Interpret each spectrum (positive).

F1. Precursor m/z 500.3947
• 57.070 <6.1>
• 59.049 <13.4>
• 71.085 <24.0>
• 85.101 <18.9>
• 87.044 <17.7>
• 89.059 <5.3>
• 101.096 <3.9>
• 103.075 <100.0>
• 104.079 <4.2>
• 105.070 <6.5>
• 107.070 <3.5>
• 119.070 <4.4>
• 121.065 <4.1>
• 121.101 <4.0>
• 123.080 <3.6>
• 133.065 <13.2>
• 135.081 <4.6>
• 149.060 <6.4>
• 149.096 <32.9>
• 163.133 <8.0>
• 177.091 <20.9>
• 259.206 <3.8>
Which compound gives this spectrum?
Ion formula C28H54NO6+; adduct and structure open. RT 21.5 min.
Annotated peaks: 57.070 C4H9+; 59.049 C3H7O+; 71.085 C5H11+; 85.101 C6H13+; 87.044 C4H7O2+; 103.075 C5H11O2+; 105.070 C8H9+; 119.070 C5H11O3+; 121.065 C8H9O+; 121.101 C9H13+; 133.065 C9H9O+; 135.081 C9H11O+; 149.060 C9H9O2+; 149.096 C10H13O+; 163.133 C8H19O3+; 177.091 C11H13O2+

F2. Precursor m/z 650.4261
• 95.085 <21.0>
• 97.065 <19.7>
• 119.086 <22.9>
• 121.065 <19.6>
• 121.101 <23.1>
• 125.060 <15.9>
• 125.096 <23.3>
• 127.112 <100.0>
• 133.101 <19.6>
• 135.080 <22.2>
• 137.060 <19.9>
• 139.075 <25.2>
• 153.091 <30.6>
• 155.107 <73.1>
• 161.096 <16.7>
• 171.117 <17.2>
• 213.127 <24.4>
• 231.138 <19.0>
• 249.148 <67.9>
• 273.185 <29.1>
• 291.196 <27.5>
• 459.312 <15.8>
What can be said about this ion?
Ion C36H60NO9+, likely [M+NH4]+ of C36H56O9; structure open. RT 21.0 min.
Annotated peaks: 95.085 C7H11+; 97.065 C6H9O+; 119.086 C9H11+; 121.065 C8H9O+; 121.101 C9H13+; 125.060 C7H9O2+; 125.096 C8H13O+; 127.112 C8H15O+; 133.101 C10H13+; 135.080 C9H11O+; 137.060 C8H9O2+; 139.075 C8H11O2+; 153.091 C9H13O2+; 155.107 C9H15O2+; 161.096 C11H13O+; 171.117 C13H15+; 213.127 C15H17O+; 231.138 C15H19O2+; 249.148 C15H21O3+; 273.185 C18H25O2+; 291.196 C18H27O3+

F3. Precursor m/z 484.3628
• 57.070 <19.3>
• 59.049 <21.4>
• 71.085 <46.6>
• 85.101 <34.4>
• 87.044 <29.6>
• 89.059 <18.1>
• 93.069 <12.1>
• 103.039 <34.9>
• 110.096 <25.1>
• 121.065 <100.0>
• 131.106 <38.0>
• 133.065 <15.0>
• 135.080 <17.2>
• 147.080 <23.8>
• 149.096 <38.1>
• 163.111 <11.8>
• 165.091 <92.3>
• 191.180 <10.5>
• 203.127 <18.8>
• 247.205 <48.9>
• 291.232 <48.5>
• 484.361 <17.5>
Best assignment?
Ion formula C27H50NO6+; adduct and structure open. Class: Phenol ethers. RT 21.4 min.
Annotated peaks: 57.070 C4H9+; 59.049 C3H7O+; 71.085 C5H11+; 85.101 C6H13+; 87.044 C4H7O2+; 93.069 C7H9+; 103.039 C4H7O3+; 121.065 C8H9O+; 131.106 C7H15O2+; 133.065 C9H9O+; 135.080 C9H11O+; 147.080 C10H11O+; 149.096 C10H13O+; 163.111 C11H15O+; 165.091 C10H13O2+; 191.180 C14H23+; 203.127 C10H19O4+; 247.205 C17H27O+; 291.232 C19H31O2+ (C8H19NO4 lost); 484.361 C27H50NO6+ (precursor)

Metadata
Source given for the study: environmental samples
Instrument: Q Exactive
Preparation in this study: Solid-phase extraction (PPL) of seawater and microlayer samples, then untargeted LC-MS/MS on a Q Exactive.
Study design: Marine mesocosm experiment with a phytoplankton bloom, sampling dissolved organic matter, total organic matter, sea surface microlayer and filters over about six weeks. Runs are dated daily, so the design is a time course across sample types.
Extract: solid-phase extraction (PPL)
Material: filter
Setting: seaspray mesocosm
Project: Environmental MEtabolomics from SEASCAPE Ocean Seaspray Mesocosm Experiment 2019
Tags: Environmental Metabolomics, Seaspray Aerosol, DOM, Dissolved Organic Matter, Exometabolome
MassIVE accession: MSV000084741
